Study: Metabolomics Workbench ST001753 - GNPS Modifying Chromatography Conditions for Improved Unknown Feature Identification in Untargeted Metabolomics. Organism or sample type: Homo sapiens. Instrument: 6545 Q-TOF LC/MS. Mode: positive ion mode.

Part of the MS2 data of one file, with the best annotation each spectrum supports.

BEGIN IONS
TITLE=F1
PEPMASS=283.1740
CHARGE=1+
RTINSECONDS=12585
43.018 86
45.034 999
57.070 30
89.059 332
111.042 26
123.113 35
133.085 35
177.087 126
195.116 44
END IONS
Hexaethylene glycol, OCCOCCOCCOCCOCCOCCO; C12H26O7, [M+H]+. No standard was run. Confidence 0.95.
Peak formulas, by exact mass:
  43.018 = C2H3O+
  45.034 = C2H5O+
  89.059 = C4H9O2+
Candidates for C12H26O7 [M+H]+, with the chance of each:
  0.95 Hexaethylene glycol, OCCOCCOCCOCCOCCOCCO
  0.05 not listed

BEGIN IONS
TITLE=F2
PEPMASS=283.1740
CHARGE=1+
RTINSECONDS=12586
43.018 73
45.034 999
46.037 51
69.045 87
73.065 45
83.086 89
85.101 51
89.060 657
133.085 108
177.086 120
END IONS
Hexaethylene glycol, OCCOCCOCCOCCOCCOCCO; C12H26O7, [M+H]+. No standard was run. Likely class: Organooxygen compounds. Confidence 0.93.
Peak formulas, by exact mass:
  43.018 = C2H3O+
  45.034 = C2H5O+
  73.065 = C4H9O+
  83.086 = C6H11+
  85.101 = C6H13+
  89.060 = C4H9O2+
  133.085 = C6H13O3+
Candidates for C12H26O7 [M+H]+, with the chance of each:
  0.93 Hexaethylene glycol, OCCOCCOCCOCCOCCOCCO
  0.07 not listed

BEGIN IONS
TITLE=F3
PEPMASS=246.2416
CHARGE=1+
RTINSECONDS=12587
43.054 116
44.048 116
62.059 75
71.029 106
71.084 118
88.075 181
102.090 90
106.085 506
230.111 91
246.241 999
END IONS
Ion formula C14H32NO2+; adduct and structure open. Likely class: Fatty Acyls. Confidence 0.99.
Peak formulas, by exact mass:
  43.054 = C3H7+
  44.048 = C2H6N+
  62.059 = C2H8NO+
  71.084 = C5H11+
  88.075 = C4H10NO+
  102.090 = C5H12NO+
  106.085 = C4H12NO2+
  246.241 = C14H32NO2+ precursor
Candidates, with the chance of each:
  0.30 Myristic acid, CCCCCCCCCCCCCC(=O)O as [M+NH4]+
  0.08 2-[decyl(2-hydroxyethyl)amino]ethanol, CCCCCCCCCCN(CCO)CCO as [M+H]+
  0.62 not listed

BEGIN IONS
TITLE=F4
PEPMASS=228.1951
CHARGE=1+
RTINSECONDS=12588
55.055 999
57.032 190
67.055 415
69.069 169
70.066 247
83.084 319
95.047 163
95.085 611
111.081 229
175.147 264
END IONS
Ion formula C13H26NO2+; adduct and structure open. Confidence 0.99.
Peak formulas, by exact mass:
  55.055 = C4H7+
  57.032 = C3H5O+
  67.055 = C5H7+
  69.069 = C5H9+
  95.085 = C7H11+
  175.147 = C13H19+ (loss of 2 H2O + NH3)

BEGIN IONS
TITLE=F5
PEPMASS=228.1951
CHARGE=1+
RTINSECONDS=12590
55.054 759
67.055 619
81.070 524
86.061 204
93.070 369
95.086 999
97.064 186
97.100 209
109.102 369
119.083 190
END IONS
Ion formula C13H26NO2+; adduct and structure open. Confidence 0.98.
Peak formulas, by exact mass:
  55.054 = C4H7+
  67.055 = C5H7+
  81.070 = C6H9+
  86.061 = C4H8NO+
  93.070 = C7H9+
  95.086 = C7H11+
  97.064 = C6H9O+
  97.100 = C7H13+
  109.102 = C8H13+
Candidates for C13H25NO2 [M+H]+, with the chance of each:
  0.35 13-aminotridec-8-enoic acid, NCCCCC=CCCCCCCC(=O)O
  0.65 not listed

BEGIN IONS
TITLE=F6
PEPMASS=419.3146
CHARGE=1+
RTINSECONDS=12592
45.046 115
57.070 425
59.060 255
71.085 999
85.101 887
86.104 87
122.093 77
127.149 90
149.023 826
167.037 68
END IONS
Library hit: Bis(3,5,5-trimethylhexyl) phthalate; C26H42O4; [M+H]+; C(=O)(OCCC(C)CC(C)(C)C)c1ccccc1C(=O)OCCC(C)CC(C)(C)C. Alternative with the same formula: Maxacalcitol (C=C1C(=CC=C2CCCC3(C)C2CCC3C(C)OCCC(C)(C)O)CC(O)CC1O).
Peak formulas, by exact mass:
  57.070 = C4H9+
  71.085 = C5H11+
  85.101 = C6H13+
  127.149 = C9H19+
  149.023 = C8H5O3+

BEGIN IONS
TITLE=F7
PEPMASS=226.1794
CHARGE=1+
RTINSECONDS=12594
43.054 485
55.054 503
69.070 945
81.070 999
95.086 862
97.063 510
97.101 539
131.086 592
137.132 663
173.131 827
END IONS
Ion formula C13H24NO2+; adduct and structure open. Confidence 1.00.
Peak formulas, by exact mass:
  43.054 = C3H7+
  55.054 = C4H7+
  69.070 = C5H9+
  81.070 = C6H9+
  95.086 = C7H11+
  97.101 = C7H13+
  131.086 = C10H11+ (loss of C3H13NO2)
  137.132 = C10H17+ (loss of C3H7NO2)

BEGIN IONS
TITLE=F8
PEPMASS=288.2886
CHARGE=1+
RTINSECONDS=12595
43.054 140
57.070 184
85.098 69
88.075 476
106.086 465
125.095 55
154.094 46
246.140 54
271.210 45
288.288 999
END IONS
Ion formula C17H38NO2+; adduct and structure open. Confidence 1.00.
Peak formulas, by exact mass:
  43.054 = C3H7+
  57.070 = C4H9+
  125.095 = C8H13O+
  288.288 = C17H38NO2+ precursor

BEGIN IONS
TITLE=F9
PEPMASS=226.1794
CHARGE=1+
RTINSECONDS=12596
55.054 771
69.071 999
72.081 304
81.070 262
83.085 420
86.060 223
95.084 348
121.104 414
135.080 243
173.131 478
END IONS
Ion formula C13H24NO2+; adduct and structure open. Confidence 0.97.
Peak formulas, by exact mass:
  55.054 = C4H7+
  69.071 = C5H9+
  72.081 = C4H10N+
  81.070 = C6H9+
  83.085 = C6H11+
  86.060 = C4H8NO+
  95.084 = C7H11+
  173.131 = C13H17+ (loss of 2 H2O + NH3)

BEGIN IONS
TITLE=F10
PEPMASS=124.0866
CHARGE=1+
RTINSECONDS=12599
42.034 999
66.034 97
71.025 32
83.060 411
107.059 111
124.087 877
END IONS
Ion formula C6H10N3+; adduct and structure open. Confidence 0.98.
Peak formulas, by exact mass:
  42.034 = C2H4N+ (loss of C4H6N2)
  66.034 = C4H4N+ (loss of C2H6N2)
  83.060 = C4H7N2+ (loss of C2H3N)
  124.087 = C6H10N3+ precursor

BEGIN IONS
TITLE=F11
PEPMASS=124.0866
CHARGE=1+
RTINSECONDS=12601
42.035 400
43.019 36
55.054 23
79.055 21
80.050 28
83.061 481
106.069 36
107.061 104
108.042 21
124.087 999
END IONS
Ion formula C6H10N3+; adduct and structure open. Confidence 1.00.
Peak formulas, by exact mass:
  42.035 = C2H4N+ (loss of C4H6N2)
  55.054 = C4H7+ (loss of C2H3N3)
  80.050 = C5H6N+ (loss of CH4N2)
  83.061 = C4H7N2+ (loss of C2H3N)
  107.061 = C6H7N2+ (loss of NH3)
  124.087 = C6H10N3+ precursor

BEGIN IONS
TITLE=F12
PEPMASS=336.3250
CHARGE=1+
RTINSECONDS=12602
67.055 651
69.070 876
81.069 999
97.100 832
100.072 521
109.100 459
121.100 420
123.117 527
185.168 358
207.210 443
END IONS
Ion formula C22H42NO+; adduct and structure open. Confidence 0.91.
Peak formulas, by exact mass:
  67.055 = C5H7+
  69.070 = C5H9+
  81.069 = C6H9+
  97.100 = C7H13+
  109.100 = C8H13+
  121.100 = C9H13+
  123.117 = C9H15+
  207.210 = C15H27+

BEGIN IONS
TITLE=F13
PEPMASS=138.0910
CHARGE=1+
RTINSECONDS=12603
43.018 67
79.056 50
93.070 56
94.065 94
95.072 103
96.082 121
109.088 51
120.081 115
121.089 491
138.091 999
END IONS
Ion C8H12NO+, likely [M+H]+ of C8H11NO; structure open. Confidence 0.73.
Peak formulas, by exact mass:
  43.018 = C2H3O+ (loss of C6H9N)
  93.070 = C7H9+ (loss of CH3NO)
  94.065 = C6H8N+ (loss of C2H4O)
  120.081 = C8H10N+ (loss of H2O)
  121.089 = C8H11N+•
  138.091 = C8H12NO+ precursor
Candidates, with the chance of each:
  0.25 2,4,6-Trimethylpyridine 1-oxide, Cc1cc(C)[n+]([O-])c(C)c1 as [M+H]+
  0.13 1-hydroxy-2,4,5-trimethylpyridin-1-ium, Cc1cc(C)[n+](O)cc1C as [M]+
  0.09 1-hydroxy-2,3,6-trimethylpyridin-1-ium, Cc1ccc(C)[n+](O)c1C as [M]+
  0.07 1-hydroxy-2,3,4-trimethylpyridin-1-ium, Cc1cc[n+](O)c(C)c1C as [M]+
  0.04 2,3,5-trimethyl-1-oxidopyridin-1-ium, Cc1cc(C)c(C)[n+]([O-])c1 as [M+H]+
  0.42 not listed

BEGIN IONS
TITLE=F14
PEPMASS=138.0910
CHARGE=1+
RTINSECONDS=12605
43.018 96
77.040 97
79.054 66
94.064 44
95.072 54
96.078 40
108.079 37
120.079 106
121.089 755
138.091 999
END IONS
Ion C8H12NO+, likely [M+H]+ of C8H11NO; structure open. Confidence 0.74.
Peak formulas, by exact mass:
  43.018 = C2H3O+ (loss of C6H9N)
  79.054 = C6H7+ (loss of C2H5NO)
  94.064 = C6H8N+ (loss of C2H4O)
  121.089 = C8H11N+•
  138.091 = C8H12NO+ precursor
Candidates, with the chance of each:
  0.25 2,4,6-Trimethylpyridine 1-oxide, Cc1cc(C)[n+]([O-])c(C)c1 as [M+H]+
  0.13 1-hydroxy-2,4,5-trimethylpyridin-1-ium, Cc1cc(C)[n+](O)cc1C as [M]+
  0.09 1-hydroxy-2,3,6-trimethylpyridin-1-ium, Cc1ccc(C)[n+](O)c1C as [M]+
  0.07 1-hydroxy-2,3,4-trimethylpyridin-1-ium, Cc1cc[n+](O)c(C)c1C as [M]+
  0.04 2,3,5-trimethyl-1-oxidopyridin-1-ium, Cc1cc(C)c(C)[n+]([O-])c1 as [M+H]+
  0.42 not listed

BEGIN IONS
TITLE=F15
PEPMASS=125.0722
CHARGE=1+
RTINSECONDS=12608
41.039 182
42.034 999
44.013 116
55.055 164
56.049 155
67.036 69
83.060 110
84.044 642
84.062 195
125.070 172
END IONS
Ion formula C6H9N2O+; adduct and structure open. Confidence 0.91.
Peak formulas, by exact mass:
  41.039 = C3H5+ (loss of C3H4N2O)
  42.034 = C2H4N+ (loss of C4H5NO)
  44.013 = CH2NO+ (loss of C5H7N)
  55.055 = C4H7+ (loss of C2H2N2O)
  56.049 = C3H6N+ (loss of C3H3NO)
  83.060 = C4H7N2+ (loss of C2H2O)
  84.044 = C4H6NO+ (loss of C2H3N)
  125.070 = C6H9N2O+ precursor

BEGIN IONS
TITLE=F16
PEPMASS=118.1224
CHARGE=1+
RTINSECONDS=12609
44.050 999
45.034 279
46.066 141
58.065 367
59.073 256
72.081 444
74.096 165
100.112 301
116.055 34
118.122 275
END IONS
N,N-Diethylethanolamine, C6H15NO, [M+H]+, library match (level 2). SMILES CCN(CC)CCO.
Peak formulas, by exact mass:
  44.050 = C2H6N+ (loss of C4H10O)
  45.034 = C2H5O+ (loss of C4H11N)
  46.066 = C2H8N+ (loss of C4H8O)
  58.065 = C3H8N+ (loss of C3H8O)
  72.081 = C4H10N+ (loss of C2H6O)
  74.096 = C4H12N+ (loss of C2H4O)
  100.112 = C6H14N+ (loss of H2O)
  118.122 = C6H16NO+ precursor

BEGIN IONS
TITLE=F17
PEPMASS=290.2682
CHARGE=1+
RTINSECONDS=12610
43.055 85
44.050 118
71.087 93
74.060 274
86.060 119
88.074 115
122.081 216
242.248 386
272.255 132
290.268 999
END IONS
Ion C16H36NO3+, likely [M+H]+ of C16H35NO3; structure open. Confidence 0.85.
Peak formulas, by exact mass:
  43.055 = C3H7+
  44.050 = C2H6N+
  71.087 = C5H11+
  74.060 = C3H8NO+
  86.060 = C4H8NO+
  122.081 = C4H12NO3+
  242.248 = C15H32NO+ (loss of CH4O2)
  290.268 = C16H36NO3+ precursor
Candidates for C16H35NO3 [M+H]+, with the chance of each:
  0.49 N,N-bis(2-hydroxyethyl)dodecan-1-amine oxide, CCCCCCCCCCCC[N+]([O-])(CCO)CCO
  0.51 not listed

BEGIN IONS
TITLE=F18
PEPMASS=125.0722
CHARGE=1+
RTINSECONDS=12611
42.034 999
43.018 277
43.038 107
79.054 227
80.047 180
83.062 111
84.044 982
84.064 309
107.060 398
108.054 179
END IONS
Ion formula C6H9N2O+; adduct and structure open. Confidence 0.91.
Peak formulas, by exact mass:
  42.034 = C2H4N+ (loss of C4H5NO)
  43.018 = C2H3O+ (loss of C4H6N2)
  84.044 = C4H6NO+ (loss of C2H3N)
  107.060 = C6H7N2+ (loss of H2O)

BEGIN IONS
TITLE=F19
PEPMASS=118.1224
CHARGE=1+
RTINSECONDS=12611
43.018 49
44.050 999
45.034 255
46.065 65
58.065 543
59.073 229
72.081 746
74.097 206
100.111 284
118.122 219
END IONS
[M+H]+ of N,N-Diethylethanolamine (C6H15NO); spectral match. CCN(CC)CCO.
Peak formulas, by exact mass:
  44.050 = C2H6N+ (loss of C4H10O)
  45.034 = C2H5O+ (loss of C4H11N)
  46.065 = C2H8N+ (loss of C4H8O)
  58.065 = C3H8N+ (loss of C3H8O)
  72.081 = C4H10N+ (loss of C2H6O)
  74.097 = C4H12N+ (loss of C2H4O)
  100.111 = C6H14N+ (loss of H2O)
  118.122 = C6H16NO+ precursor

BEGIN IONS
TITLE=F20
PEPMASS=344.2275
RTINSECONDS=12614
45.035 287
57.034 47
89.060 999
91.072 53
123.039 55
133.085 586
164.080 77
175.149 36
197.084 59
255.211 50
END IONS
Not annotated.

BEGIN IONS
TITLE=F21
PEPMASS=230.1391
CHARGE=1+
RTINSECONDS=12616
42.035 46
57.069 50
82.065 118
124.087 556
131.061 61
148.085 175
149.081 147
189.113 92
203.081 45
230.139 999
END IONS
Ion formula C12H16N5+; adduct and structure open. Confidence 0.94.
Peak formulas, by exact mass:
  42.035 = C2H4N+
  57.069 = C4H9+
  82.065 = C5H8N+
  124.087 = C6H10N3+
  131.061 = C8H7N2+ (loss of C4H9N3)
  149.081 = C7H9N4+ (loss of C5H7N)
  189.113 = C10H13N4+ (loss of C2H3N)
  230.139 = C12H16N5+ precursor

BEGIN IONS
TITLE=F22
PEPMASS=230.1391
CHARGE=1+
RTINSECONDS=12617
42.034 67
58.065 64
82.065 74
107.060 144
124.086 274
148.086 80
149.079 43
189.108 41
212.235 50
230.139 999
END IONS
Ion formula C12H16N5+; adduct and structure open. Confidence 0.94.
Peak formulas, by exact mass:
  42.034 = C2H4N+
  58.065 = C3H8N+
  82.065 = C5H8N+
  107.060 = C6H7N2+
  124.086 = C6H10N3+
  148.086 = C8H10N3+ (loss of C4H6N2)
  230.139 = C12H16N5+ precursor

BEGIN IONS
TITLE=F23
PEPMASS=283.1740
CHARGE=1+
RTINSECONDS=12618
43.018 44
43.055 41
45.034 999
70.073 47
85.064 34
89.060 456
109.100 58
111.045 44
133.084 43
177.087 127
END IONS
Hexaethylene glycol, OCCOCCOCCOCCOCCOCCO; C12H26O7, [M+H]+. No standard was run. Confidence 0.94.
Peak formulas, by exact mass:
  43.018 = C2H3O+
  43.055 = C3H7+
  45.034 = C2H5O+
  89.060 = C4H9O2+
  109.100 = C8H13+
Candidates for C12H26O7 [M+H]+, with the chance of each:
  0.94 Hexaethylene glycol, OCCOCCOCCOCCOCCOCCO
  0.06 not listed

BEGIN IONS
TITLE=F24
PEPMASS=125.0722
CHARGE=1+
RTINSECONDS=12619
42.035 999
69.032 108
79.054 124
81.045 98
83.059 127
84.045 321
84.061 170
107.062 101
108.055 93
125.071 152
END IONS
Ion formula C6H9N2O+; adduct and structure open. Confidence 0.91.
Peak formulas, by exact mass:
  42.035 = C2H4N+ (loss of C4H5NO)
  81.045 = C4H5N2+ (loss of C2H4O)
  83.059 = C4H7N2+ (loss of C2H2O)
  84.045 = C4H6NO+ (loss of C2H3N)
  125.071 = C6H9N2O+ precursor

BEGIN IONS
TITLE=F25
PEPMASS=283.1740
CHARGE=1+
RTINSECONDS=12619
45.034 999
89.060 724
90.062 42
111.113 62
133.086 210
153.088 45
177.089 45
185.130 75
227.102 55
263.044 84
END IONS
Hexaethylene glycol, OCCOCCOCCOCCOCCOCCO; C12H26O7, [M+H]+. No standard was run. Confidence 0.94.
Peak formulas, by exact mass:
  45.034 = C2H5O+
  89.060 = C4H9O2+
  133.086 = C6H13O3+
Candidates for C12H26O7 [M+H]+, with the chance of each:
  0.94 Hexaethylene glycol, OCCOCCOCCOCCOCCOCCO
  0.06 not listed

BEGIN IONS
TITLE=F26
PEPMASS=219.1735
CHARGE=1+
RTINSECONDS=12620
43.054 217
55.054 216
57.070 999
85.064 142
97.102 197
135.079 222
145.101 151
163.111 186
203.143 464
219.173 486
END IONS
Ion formula C15H23O+; adduct and structure open. Confidence 1.00.
Peak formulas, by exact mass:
  43.054 = C3H7+
  55.054 = C4H7+
  57.070 = C4H9+
  85.064 = C5H9O+
  135.079 = C9H11O+ (loss of C6H12)
  145.101 = C11H13+ (loss of C4H10O)
  163.111 = C11H15O+ (loss of C4H8)
  203.143 = C14H19O+ (loss of CH4)
  219.173 = C15H23O+ precursor

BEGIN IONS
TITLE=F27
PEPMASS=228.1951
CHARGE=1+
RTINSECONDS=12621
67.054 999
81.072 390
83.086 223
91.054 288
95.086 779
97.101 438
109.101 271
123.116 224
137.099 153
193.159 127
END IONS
Ion formula C13H26NO2+; adduct and structure open. Confidence 1.00.
Peak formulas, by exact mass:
  67.054 = C5H7+
  83.086 = C6H11+
  91.054 = C7H7+
  95.086 = C7H11+
  97.101 = C7H13+
  109.101 = C8H13+
  123.116 = C9H15+
  193.159 = C13H21O+ (loss of H2O + NH3)

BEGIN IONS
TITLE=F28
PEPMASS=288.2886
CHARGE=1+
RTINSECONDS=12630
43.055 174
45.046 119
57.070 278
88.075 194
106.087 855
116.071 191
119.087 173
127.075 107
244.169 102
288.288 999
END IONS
Ion formula C17H38NO2+; adduct and structure open. Confidence 1.00.
Peak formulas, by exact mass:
  43.055 = C3H7+
  57.070 = C4H9+
  288.288 = C17H38NO2+ precursor

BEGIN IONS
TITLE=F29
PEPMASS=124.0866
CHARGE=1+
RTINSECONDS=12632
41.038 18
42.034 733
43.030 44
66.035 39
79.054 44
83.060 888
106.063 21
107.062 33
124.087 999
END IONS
Ion formula C6H10N3+; adduct and structure open. Confidence 1.00.
Peak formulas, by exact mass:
  42.034 = C2H4N+ (loss of C4H6N2)
  66.035 = C4H4N+ (loss of C2H6N2)
  83.060 = C4H7N2+ (loss of C2H3N)
  124.087 = C6H10N3+ precursor

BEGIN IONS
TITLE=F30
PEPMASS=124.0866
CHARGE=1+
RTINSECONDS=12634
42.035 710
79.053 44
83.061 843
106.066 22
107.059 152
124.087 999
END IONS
Ion formula C6H10N3+; adduct and structure open. Confidence 1.00.
Peak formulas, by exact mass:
  42.035 = C2H4N+ (loss of C4H6N2)
  83.061 = C4H7N2+ (loss of C2H3N)
  107.059 = C6H7N2+ (loss of NH3)
  124.087 = C6H10N3+ precursor

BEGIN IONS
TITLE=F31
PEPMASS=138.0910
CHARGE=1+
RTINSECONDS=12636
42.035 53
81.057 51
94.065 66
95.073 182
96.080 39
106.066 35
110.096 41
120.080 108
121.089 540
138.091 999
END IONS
Ion C8H12NO+, likely [M+H]+ of C8H11NO; structure open. Confidence 0.72.
Peak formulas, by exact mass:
  42.035 = C2H4N+ (loss of C6H8O)
  94.065 = C6H8N+ (loss of C2H4O)
  96.080 = C6H10N+ (loss of C2H2O)
  106.066 = C7H8N+ (loss of CH4O)
  110.096 = C7H12N+ (loss of CO)
  120.080 = C8H10N+ (loss of H2O)
  121.089 = C8H11N+•
  138.091 = C8H12NO+ precursor
Candidates, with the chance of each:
  0.25 2,4,6-Trimethylpyridine 1-oxide, Cc1cc(C)[n+]([O-])c(C)c1 as [M+H]+
  0.13 1-hydroxy-2,4,5-trimethylpyridin-1-ium, Cc1cc(C)[n+](O)cc1C as [M]+
  0.09 1-hydroxy-2,3,6-trimethylpyridin-1-ium, Cc1ccc(C)[n+](O)c1C as [M]+
  0.07 1-hydroxy-2,3,4-trimethylpyridin-1-ium, Cc1cc[n+](O)c(C)c1C as [M]+
  0.04 2,3,5-trimethyl-1-oxidopyridin-1-ium, Cc1cc(C)c(C)[n+]([O-])c1 as [M+H]+
  0.42 not listed

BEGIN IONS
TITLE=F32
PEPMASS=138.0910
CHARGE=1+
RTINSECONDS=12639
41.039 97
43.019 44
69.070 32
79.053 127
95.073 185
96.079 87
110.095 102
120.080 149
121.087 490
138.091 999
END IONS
Ion C8H12NO+, likely [M+H]+ of C8H11NO; structure open. Confidence 0.74.
Peak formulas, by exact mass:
  41.039 = C3H5+ (loss of C5H7NO)
  43.019 = C2H3O+ (loss of C6H9N)
  69.070 = C5H9+ (loss of C3H3NO)
  120.080 = C8H10N+ (loss of H2O)
  121.087 = C8H11N+•
  138.091 = C8H12NO+ precursor
Candidates, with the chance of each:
  0.25 2,4,6-Trimethylpyridine 1-oxide, Cc1cc(C)[n+]([O-])c(C)c1 as [M+H]+
  0.13 1-hydroxy-2,4,5-trimethylpyridin-1-ium, Cc1cc(C)[n+](O)cc1C as [M]+
  0.09 1-hydroxy-2,3,6-trimethylpyridin-1-ium, Cc1ccc(C)[n+](O)c1C as [M]+
  0.07 1-hydroxy-2,3,4-trimethylpyridin-1-ium, Cc1cc[n+](O)c(C)c1C as [M]+
  0.04 2,3,5-trimethyl-1-oxidopyridin-1-ium, Cc1cc(C)c(C)[n+]([O-])c1 as [M+H]+
  0.42 not listed

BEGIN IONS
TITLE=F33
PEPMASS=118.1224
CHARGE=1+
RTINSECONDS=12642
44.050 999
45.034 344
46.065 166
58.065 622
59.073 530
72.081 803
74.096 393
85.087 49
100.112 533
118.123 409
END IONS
C6H15NO, seen as [M+H]+. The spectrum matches N,N-Diethylethanolamine, CCN(CC)CCO (MSI level 2).
Peak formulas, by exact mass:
  44.050 = C2H6N+ (loss of C4H10O)
  45.034 = C2H5O+ (loss of C4H11N)
  46.065 = C2H8N+ (loss of C4H8O)
  58.065 = C3H8N+ (loss of C3H8O)
  72.081 = C4H10N+ (loss of C2H6O)
  74.096 = C4H12N+ (loss of C2H4O)
  100.112 = C6H14N+ (loss of H2O)
  118.123 = C6H16NO+ precursor

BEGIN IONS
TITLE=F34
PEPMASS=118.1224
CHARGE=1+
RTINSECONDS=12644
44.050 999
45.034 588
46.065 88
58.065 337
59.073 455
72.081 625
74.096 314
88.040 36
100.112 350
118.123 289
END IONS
[M+H]+, C6H15NO, CCN(CC)CCO, N,N-Diethylethanolamine [level 2].
Peak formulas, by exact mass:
  44.050 = C2H6N+ (loss of C4H10O)
  45.034 = C2H5O+ (loss of C4H11N)
  46.065 = C2H8N+ (loss of C4H8O)
  58.065 = C3H8N+ (loss of C3H8O)
  72.081 = C4H10N+ (loss of C2H6O)
  74.096 = C4H12N+ (loss of C2H4O)
  100.112 = C6H14N+ (loss of H2O)
  118.123 = C6H16NO+ precursor

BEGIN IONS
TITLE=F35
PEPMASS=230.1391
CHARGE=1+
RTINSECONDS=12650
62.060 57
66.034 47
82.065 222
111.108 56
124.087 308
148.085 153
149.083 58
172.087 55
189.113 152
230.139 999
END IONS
Ion formula C12H16N5+; adduct and structure open. Likely class: Diazines. Confidence 0.94.
Peak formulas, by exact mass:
  66.034 = C4H4N+
  82.065 = C5H8N+
  124.087 = C6H10N3+
  148.085 = C8H10N3+ (loss of C4H6N2)
  172.087 = C10H10N3+ (loss of C2H6N2)
  189.113 = C10H13N4+ (loss of C2H3N)
  230.139 = C12H16N5+ precursor

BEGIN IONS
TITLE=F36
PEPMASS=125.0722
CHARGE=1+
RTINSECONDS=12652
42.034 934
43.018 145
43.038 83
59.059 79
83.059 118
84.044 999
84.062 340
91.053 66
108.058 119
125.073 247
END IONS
Ion formula C6H9N2O+; adduct and structure open. Confidence 0.91.
Peak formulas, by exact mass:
  42.034 = C2H4N+ (loss of C4H5NO)
  43.018 = C2H3O+ (loss of C4H6N2)
  83.059 = C4H7N2+ (loss of C2H2O)
  84.044 = C4H6NO+ (loss of C2H3N)

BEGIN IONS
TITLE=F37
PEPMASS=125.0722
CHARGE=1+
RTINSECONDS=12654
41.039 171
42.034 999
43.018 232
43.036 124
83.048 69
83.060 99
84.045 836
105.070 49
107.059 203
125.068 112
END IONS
Ion formula C6H9N2O+; adduct and structure open. Confidence 0.91.
Peak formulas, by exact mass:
  41.039 = C3H5+ (loss of C3H4N2O)
  42.034 = C2H4N+ (loss of C4H5NO)
  43.018 = C2H3O+ (loss of C4H6N2)
  83.060 = C4H7N2+ (loss of C2H2O)
  84.045 = C4H6NO+ (loss of C2H3N)
  107.059 = C6H7N2+ (loss of H2O)

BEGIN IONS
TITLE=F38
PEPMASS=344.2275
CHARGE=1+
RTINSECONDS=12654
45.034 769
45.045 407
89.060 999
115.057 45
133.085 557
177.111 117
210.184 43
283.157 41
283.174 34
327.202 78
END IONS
heptaethylene glycol, OCCOCCOCCOCCOCCOCCOCCO; C14H30O8, [M+NH4]+. No standard was run. Likely class: Organooxygen compounds. Confidence 0.97.
Peak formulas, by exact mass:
  45.034 = C2H5O+
  89.060 = C4H9O2+
  133.085 = C6H13O3+
  177.111 = C8H17O4+
  210.184 = C13H24NO+
  327.202 = C14H31O8+ (loss of NH3)
Candidates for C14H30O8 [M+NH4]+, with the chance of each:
  0.97 heptaethylene glycol, OCCOCCOCCOCCOCCOCCOCCO
  0.03 not listed
